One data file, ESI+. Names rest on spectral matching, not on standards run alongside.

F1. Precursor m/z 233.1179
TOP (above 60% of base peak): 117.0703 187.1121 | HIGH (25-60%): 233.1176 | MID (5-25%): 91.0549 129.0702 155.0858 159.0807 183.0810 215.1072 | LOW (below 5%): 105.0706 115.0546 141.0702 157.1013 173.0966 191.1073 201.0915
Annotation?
Putatively Dihydrokavain (C14H16O3, [M+H]+): COC1=CC(=O)OC(CCc2ccccc2)C1. Compound class: Phenylpropanoids and polyketides / Kavalactones. RT = 15.0 min.
Assigned peaks: 233.1176 C14H17O3+ precursor; 215.1072 C14H15O2+ loss of H2O; 201.0915 C13H13O2+ loss of CH4O; 191.1073 C12H15O2+ loss of C2H2O; 187.1121 C13H15O+ loss of CH2O2; 183.0810 C13H11O+ loss of CH6O2; 173.0966 C12H13O+ loss of C2H4O2; 159.0807 C11H11O+ loss of C3H6O2; 157.1013 C12H13+ loss of C2H4O3; 155.0858 C12H11+ loss of C2H6O3; 141.0702 C11H9+ loss of C3H8O3; 129.0702 C10H9+; 117.0703 C9H9+; 115.0546 C9H7+; 105.0706 C8H9+; 91.0549 C7H7+ benzyl/tropylium

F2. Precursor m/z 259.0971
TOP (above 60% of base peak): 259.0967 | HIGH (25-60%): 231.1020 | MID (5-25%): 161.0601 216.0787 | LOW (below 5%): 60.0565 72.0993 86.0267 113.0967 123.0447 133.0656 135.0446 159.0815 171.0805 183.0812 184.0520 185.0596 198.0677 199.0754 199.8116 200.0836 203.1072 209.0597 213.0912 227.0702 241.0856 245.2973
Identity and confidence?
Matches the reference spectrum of Yangonin. Formula C15H14O4, ion [M+H]+, structure c1c(OC)cc(=O)oc1C=Cc1ccc(OC)cc1. Compound class: Phenylpropanoids and polyketides / Kavalactones. RT = 15.0 min.
Assigned peaks: 259.0967 C15H15O4+ precursor; 241.0856 C15H13O3+ loss of H2O; 231.1020 C14H15O3+ loss of CO; 227.0702 C14H11O3+ loss of CH4O; 216.0787 C13H12O3+•; 213.0912 C14H13O2+ loss of CH2O2; 209.0597 C14H9O2+ loss of CH6O2; 203.1072 C13H15O2+ loss of C2O2; 199.0754 C13H11O2+ loss of C2H4O2; 185.0596 C12H9O2+ loss of C3H6O2; 183.0812 C13H11O+ loss of C2H4O3; 171.0805 C12H11O+ loss of C3H4O3; 161.0601 C10H9O2+ loss of C5H6O2; 159.0815 C11H11O+; 135.0446 C8H7O2+; 133.0656 C9H9O+; 123.0447 C7H7O2+

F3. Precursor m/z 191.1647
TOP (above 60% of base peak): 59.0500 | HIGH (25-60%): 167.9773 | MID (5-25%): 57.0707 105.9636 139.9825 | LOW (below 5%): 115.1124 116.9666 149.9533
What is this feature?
Ion C10H23O3+, likely [M+H]+ of C10H22O3; structure open. Class: Organooxygen compounds. RT = 15.0 min.
Candidates for C10H22O3 [M+H]+, with the chance of each: 0.21 1-(1-butoxypropan-2-yloxy)propan-2-ol, CCCCOCC(C)OCC(C)O; 0.05 3-(3-butoxypropoxy)propan-1-ol, CCCCOCCCOCCCO (in silico); 0.04 2-(2-butoxypropoxy)propan-1-ol, CCCCOC(C)COC(C)CO; 0.70 none of these
Assigned peaks: 59.0500 C3H7O+; 57.0707 C4H9+

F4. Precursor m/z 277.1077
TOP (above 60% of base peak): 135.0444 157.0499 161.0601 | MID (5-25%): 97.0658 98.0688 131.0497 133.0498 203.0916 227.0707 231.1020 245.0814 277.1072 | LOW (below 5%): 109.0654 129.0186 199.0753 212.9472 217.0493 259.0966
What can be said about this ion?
C15H16O5, [M+H]+: 7,8-dihydromethysticin or an isomer (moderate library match). COC1=CC(=O)OC(CCc2ccc3c(c2)OCO3)C1. Compound class: Phenylpropanoids and polyketides / Kavalactones. RT = 15.0 min.
Assigned peaks: 277.1072 C15H17O5+ precursor; 259.0966 C15H15O4+ loss of H2O; 245.0814 C14H13O4+ loss of CH4O; 231.1020 C14H15O3+ loss of CH2O2; 227.0707 C14H11O3+ loss of CH6O2; 217.0493 C12H9O4+ loss of C3H8O; 199.0753 C13H11O2+ loss of C2H6O3; 161.0601 C10H9O2+; 135.0444 C8H7O2+; 131.0497 C9H7O+; 109.0654 C7H9O+

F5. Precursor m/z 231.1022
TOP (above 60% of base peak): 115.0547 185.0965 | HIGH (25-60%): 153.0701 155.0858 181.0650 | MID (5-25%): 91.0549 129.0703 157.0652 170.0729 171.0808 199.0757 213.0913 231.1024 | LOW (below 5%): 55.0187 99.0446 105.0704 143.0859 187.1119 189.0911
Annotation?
[M+H]+ of Kawain (C14H14O3); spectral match. C1(C=Cc2ccccc2)CC(OC)=CC(=O)O1. Class: Kavalactones. May be an in-source fragment of F2. RT = 15.0 min.
Assigned peaks: 231.1024 C14H15O3+ precursor; 213.0913 C14H13O2+ loss of H2O; 199.0757 C13H11O2+ loss of CH4O; 189.0911 C12H13O2+ loss of C2H2O; 187.1119 C13H15O+ loss of CO2; 185.0965 C13H13O+ loss of CH2O2; 181.0650 C13H9O+ loss of CH6O2; 171.0808 C12H11O+ loss of C2H4O2; 157.0652 C11H9O+ loss of C3H6O2; 155.0858 C12H11+ loss of C2H4O3; 153.0701 C12H9+ loss of C2H6O3; 143.0859 C11H11+ loss of C3H4O3; 129.0703 C10H9+; 115.0547 C9H7+; 99.0446 C5H7O2+; 91.0549 C7H7+ benzyl/tropylium; 55.0187 C3H3O+

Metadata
Sample origin: Piper betle
Mass spectrometer: Q Exactive
Material: leaf
Dataset: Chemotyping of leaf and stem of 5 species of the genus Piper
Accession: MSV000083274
